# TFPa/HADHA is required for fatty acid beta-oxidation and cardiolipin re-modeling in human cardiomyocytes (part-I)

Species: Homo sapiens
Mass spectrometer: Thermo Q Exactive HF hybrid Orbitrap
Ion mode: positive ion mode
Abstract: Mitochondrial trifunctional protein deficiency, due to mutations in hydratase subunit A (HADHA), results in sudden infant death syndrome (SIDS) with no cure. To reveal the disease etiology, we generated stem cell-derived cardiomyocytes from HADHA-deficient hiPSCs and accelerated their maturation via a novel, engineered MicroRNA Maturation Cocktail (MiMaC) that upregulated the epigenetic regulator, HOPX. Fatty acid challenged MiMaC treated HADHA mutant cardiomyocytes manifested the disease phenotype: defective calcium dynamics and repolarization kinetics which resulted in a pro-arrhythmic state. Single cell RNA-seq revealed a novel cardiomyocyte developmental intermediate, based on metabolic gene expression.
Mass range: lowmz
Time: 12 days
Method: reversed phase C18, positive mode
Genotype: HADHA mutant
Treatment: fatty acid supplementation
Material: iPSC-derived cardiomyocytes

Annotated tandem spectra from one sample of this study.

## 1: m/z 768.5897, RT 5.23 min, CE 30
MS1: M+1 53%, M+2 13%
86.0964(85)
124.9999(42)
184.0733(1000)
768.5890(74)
The ion is C44H83NO7P+. Class: Glycerophospholipids.
Fragment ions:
86.0964 = C5H12N+
124.9999 = C2H6O4P+
184.0733 = C5H15NO4P+
768.5890 = C44H83NO7P+ (precursor)

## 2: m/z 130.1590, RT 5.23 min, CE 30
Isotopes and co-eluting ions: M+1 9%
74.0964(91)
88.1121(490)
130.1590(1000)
The ion is C8H20N+. Class: Organonitrogen compounds.
Fragment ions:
74.0964 = C4H12N+ (C4H8 lost)
88.1121 = C5H14N+ (C3H6 lost)
130.1590 = C8H20N+ (precursor)

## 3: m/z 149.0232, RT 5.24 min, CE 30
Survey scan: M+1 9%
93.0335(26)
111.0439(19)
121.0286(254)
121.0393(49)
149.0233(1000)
The ion is C8H5O3+. Possibly formed in the source.
Fragment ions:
93.0335 = C6H5O+ (C2O2 lost)
121.0286 = C7H5O2+ (CO lost)
149.0233 = C8H5O3+ (precursor)

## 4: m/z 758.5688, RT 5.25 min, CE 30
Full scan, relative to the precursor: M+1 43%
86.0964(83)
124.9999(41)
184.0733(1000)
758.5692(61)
[M+H]+ of PC 34:2, C42H80NO8P.
Fragment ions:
86.0964 = C5H12N+
124.9999 = C2H6O4P+
184.0733 = C5H15NO4P+
758.5692 = C42H81NO8P+ (precursor)

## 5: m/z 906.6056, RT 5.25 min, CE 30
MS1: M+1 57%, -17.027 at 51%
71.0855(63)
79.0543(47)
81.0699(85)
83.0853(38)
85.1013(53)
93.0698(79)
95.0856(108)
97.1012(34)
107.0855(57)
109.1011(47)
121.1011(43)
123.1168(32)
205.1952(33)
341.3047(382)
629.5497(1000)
PI 38:3, C47H85O13P, [M+NH4]+; phosphatidylinositol by its class-specific fragments.
Fragment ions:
71.0855 = C5H11+
79.0543 = C6H7+
81.0699 = C6H9+
85.1013 = C6H13+
93.0698 = C7H9+
95.0856 = C7H11+
107.0855 = C8H11+
109.1011 = C8H13+
121.1011 = C9H13+
341.3047 = C21H41O3+
629.5497 = C41H73O4+

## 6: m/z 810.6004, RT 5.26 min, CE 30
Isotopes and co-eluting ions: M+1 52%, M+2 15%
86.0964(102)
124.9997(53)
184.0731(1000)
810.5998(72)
Ion C46H85NO8P+, likely [M+H]+ of C46H84NO8P; structure open. Class: Glycerophospholipids.
Fragment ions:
86.0964 = C5H12N+
124.9997 = C2H6O4P+
184.0731 = C5H15NO4P+
810.5998 = C46H85NO8P+ (precursor)

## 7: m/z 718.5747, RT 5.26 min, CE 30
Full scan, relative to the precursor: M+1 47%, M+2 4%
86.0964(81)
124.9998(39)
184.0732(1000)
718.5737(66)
Ion C40H81NO7P+, likely [M+H]+ of C40H80NO7P; structure open. Class: Glycerophospholipids.
Fragment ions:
86.0964 = C5H12N+
184.0732 = C5H15NO4P+
718.5737 = C40H81NO7P+ (precursor)

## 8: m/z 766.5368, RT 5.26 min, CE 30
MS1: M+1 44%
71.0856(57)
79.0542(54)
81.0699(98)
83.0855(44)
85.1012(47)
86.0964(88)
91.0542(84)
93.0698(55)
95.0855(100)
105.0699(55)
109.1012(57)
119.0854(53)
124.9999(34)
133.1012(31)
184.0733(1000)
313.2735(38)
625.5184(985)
The ion is C43H77NO8P+. Class: Glycerophospholipids.
Fragment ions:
71.0856 = C5H11+
79.0542 = C6H7+
81.0699 = C6H9+
83.0855 = C6H11+
85.1012 = C6H13+
86.0964 = C5H12N+
91.0542 = C7H7+
93.0698 = C7H9+
95.0855 = C7H11+
105.0699 = C8H9+
109.1012 = C8H13+
119.0854 = C9H11+
184.0733 = C5H15NO4P+
625.5184 = C41H69O4+ (C2H8NO4P lost)

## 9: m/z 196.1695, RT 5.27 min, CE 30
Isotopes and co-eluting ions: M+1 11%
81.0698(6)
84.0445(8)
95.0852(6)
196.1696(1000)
The ion is C12H22NO+.
Fragment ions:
81.0698 = C6H9+ (C6H13NO lost)
84.0445 = C4H6NO+ (C8H16 lost)
95.0852 = C7H11+ (C5H11NO lost)
196.1696 = C12H22NO+ (precursor)

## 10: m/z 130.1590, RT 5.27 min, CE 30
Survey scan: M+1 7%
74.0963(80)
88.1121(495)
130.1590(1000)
The ion is C8H20N+. Class: Organonitrogen compounds.
Fragment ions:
74.0963 = C4H12N+ (C4H8 lost)
88.1121 = C5H14N+ (C3H6 lost)
130.1590 = C8H20N+ (precursor)

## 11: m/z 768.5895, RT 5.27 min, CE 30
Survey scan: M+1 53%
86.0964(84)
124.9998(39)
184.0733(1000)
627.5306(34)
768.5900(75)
[M+H]+ of PC O-36:4, C44H82NO7P.
Fragment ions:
86.0964 = C5H12N+
184.0733 = C5H15NO4P+
768.5900 = C44H83NO7P+ (precursor)

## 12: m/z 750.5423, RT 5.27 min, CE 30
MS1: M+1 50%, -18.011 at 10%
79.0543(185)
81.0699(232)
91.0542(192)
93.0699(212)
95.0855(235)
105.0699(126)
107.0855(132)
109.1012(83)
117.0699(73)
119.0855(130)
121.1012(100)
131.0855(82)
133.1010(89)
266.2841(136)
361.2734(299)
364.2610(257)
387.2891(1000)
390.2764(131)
[M+H]+ of PE O-38:6, C43H76NO7P.
Fragment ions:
79.0543 = C6H7+
81.0699 = C6H9+
91.0542 = C7H7+
93.0699 = C7H9+
95.0855 = C7H11+
105.0699 = C8H9+
107.0855 = C8H11+
109.1012 = C8H13+
117.0699 = C9H9+
119.0855 = C9H11+
121.1012 = C9H13+
131.0855 = C10H11+
133.1010 = C10H13+
266.2841 = C18H36N+
361.2734 = C23H37O3+
364.2610 = C18H39NO4P+
387.2891 = C25H39O3+
390.2764 = C20H41NO4P+

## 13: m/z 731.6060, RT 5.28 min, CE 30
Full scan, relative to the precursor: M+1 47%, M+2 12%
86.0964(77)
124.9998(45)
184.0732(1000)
The ion is C41H84N2O6P+.
Fragment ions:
86.0964 = C5H12N+
124.9998 = C2H6O4P+
184.0732 = C5H15NO4P+

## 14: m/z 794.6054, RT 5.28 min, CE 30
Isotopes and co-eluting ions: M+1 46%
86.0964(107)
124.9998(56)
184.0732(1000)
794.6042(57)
Ion C46H85NO7P+, likely [M+H]+ of C46H84NO7P; structure open. Class: Glycerophospholipids.
Fragment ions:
86.0964 = C5H12N+
124.9998 = C2H6O4P+
184.0732 = C5H15NO4P+
794.6042 = C46H85NO7P+ (precursor)

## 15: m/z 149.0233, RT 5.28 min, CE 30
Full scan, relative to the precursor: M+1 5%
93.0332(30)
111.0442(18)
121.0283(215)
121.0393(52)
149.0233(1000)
The ion is C8H5O3+. Possibly formed in the source.
Fragment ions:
93.0332 = C6H5O+ (C2O2 lost)
121.0283 = C7H5O2+ (CO lost)
149.0233 = C8H5O3+ (precursor)

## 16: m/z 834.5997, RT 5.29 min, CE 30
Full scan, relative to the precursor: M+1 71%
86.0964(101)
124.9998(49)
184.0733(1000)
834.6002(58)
Ion C48H85NO8P+, likely [M+H]+ of C48H84NO8P; structure open. Class: Glycerophospholipids.
Fragment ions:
86.0964 = C5H12N+
124.9998 = C2H6O4P+
184.0733 = C5H15NO4P+
834.6002 = C48H85NO8P+ (precursor)

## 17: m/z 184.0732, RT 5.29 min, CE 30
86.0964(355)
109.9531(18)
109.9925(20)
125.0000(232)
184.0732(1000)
The ion is C5H15NO4P+. Class: Organic phosphoric acids and derivatives. Possibly formed in the source.
Fragment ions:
86.0964 = C5H12N+ (H3PO4 lost)
125.0000 = C2H6O4P+ (C3H9N lost)
184.0732 = C5H15NO4P+ (precursor)

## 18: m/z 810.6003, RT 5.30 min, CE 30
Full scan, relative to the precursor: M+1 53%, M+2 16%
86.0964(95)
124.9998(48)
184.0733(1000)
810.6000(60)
Ion C46H85NO8P+, likely [M+H]+ of C46H84NO8P; structure open. Class: Glycerophospholipids.
Fragment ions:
86.0964 = C5H12N+
124.9998 = C2H6O4P+
184.0733 = C5H15NO4P+
810.6000 = C46H85NO8P+ (precursor)

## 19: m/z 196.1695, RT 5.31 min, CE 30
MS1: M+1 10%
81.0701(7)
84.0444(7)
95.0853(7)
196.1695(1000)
The ion is C12H22NO+.
Fragment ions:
81.0701 = C6H9+ (C6H13NO lost)
84.0444 = C4H6NO+ (C8H16 lost)
95.0853 = C7H11+ (C5H11NO lost)
196.1695 = C12H22NO+ (precursor)

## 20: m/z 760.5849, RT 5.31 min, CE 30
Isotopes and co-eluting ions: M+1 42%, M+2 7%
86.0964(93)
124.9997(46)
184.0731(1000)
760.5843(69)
Ion C42H83NO8P+, likely [M+H]+ of C42H82NO8P; structure open. Class: Glycerophospholipids.
Fragment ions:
86.0964 = C5H12N+
124.9997 = C2H6O4P+
184.0731 = C5H15NO4P+
760.5843 = C42H83NO8P+ (precursor)

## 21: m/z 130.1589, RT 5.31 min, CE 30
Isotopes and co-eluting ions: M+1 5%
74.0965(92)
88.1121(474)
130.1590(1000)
The ion is C8H20N+. Class: Organonitrogen compounds.
Fragment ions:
74.0965 = C4H12N+ (C4H8 lost)
88.1121 = C5H14N+ (C3H6 lost)
130.1590 = C8H20N+ (precursor)

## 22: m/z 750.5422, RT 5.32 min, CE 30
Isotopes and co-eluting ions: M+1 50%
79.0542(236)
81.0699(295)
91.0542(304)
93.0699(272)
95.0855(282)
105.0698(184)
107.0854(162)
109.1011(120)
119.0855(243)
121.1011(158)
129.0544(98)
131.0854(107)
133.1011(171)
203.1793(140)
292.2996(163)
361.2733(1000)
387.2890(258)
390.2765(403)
C43H76NO7P, [M+H]+: PE O-38:6 or an isomer (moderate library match). Belongs to ether phosphatidylethanolamine.
Fragment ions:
79.0542 = C6H7+
81.0699 = C6H9+
91.0542 = C7H7+
93.0699 = C7H9+
95.0855 = C7H11+
105.0698 = C8H9+
107.0854 = C8H11+
109.1011 = C8H13+
119.0855 = C9H11+
121.1011 = C9H13+
129.0544 = C6H9O3+
131.0854 = C10H11+
133.1011 = C10H13+
203.1793 = C15H23+
292.2996 = C20H38N+
361.2733 = C23H37O3+
387.2890 = C25H39O3+
390.2765 = C20H41NO4P+

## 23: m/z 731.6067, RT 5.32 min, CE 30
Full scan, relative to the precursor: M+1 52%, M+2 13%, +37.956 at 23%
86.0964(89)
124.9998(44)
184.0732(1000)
The ion is C41H84N2O6P+.
Fragment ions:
86.0964 = C5H12N+
124.9998 = C2H6O4P+
184.0732 = C5H15NO4P+

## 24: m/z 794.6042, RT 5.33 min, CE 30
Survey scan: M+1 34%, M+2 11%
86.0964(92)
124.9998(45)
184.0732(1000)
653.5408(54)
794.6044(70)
[M+H]+ of PC O-38:5, C46H84NO7P (rule-based lipid annotation).
Fragment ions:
86.0964 = C5H12N+
124.9998 = C2H6O4P+
184.0732 = C5H15NO4P+
794.6044 = C46H85NO7P+ (precursor)

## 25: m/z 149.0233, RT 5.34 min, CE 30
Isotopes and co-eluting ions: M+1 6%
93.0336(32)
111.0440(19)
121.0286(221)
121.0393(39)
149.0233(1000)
The ion is C8H5O3+.
Fragment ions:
93.0336 = C6H5O+ (C2O2 lost)
121.0286 = C7H5O2+ (CO lost)
149.0233 = C8H5O3+ (precursor)

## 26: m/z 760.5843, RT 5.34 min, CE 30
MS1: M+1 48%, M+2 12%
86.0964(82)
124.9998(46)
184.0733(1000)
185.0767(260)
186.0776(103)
[M+H]+ of PC 34:1, C42H82NO8P (rule-based lipid annotation).
Fragment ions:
86.0964 = C5H12N+
124.9998 = C2H6O4P+
184.0733 = C5H15NO4P+

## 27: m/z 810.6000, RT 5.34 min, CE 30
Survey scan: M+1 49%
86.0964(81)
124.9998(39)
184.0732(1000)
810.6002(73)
Ion C46H85NO8P+, likely [M+H]+ of C46H84NO8P; structure open. Class: Glycerophospholipids.
Fragment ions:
86.0964 = C5H12N+
184.0732 = C5H15NO4P+
810.6002 = C46H85NO8P+ (precursor)

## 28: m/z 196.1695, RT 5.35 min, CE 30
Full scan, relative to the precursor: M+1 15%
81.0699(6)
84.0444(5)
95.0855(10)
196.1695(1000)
The ion is C12H22NO+.
Fragment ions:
81.0699 = C6H9+ (C6H13NO lost)
84.0444 = C4H6NO+ (C8H16 lost)
95.0855 = C7H11+ (C5H11NO lost)
196.1695 = C12H22NO+ (precursor)

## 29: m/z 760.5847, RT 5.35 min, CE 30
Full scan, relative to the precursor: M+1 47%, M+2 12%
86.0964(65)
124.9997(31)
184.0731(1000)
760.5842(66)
Ion C42H83NO8P+, likely [M+H]+ of C42H82NO8P; structure open. Class: Glycerophospholipids.
Fragment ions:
86.0964 = C5H12N+
184.0731 = C5H15NO4P+
760.5842 = C42H83NO8P+ (precursor)
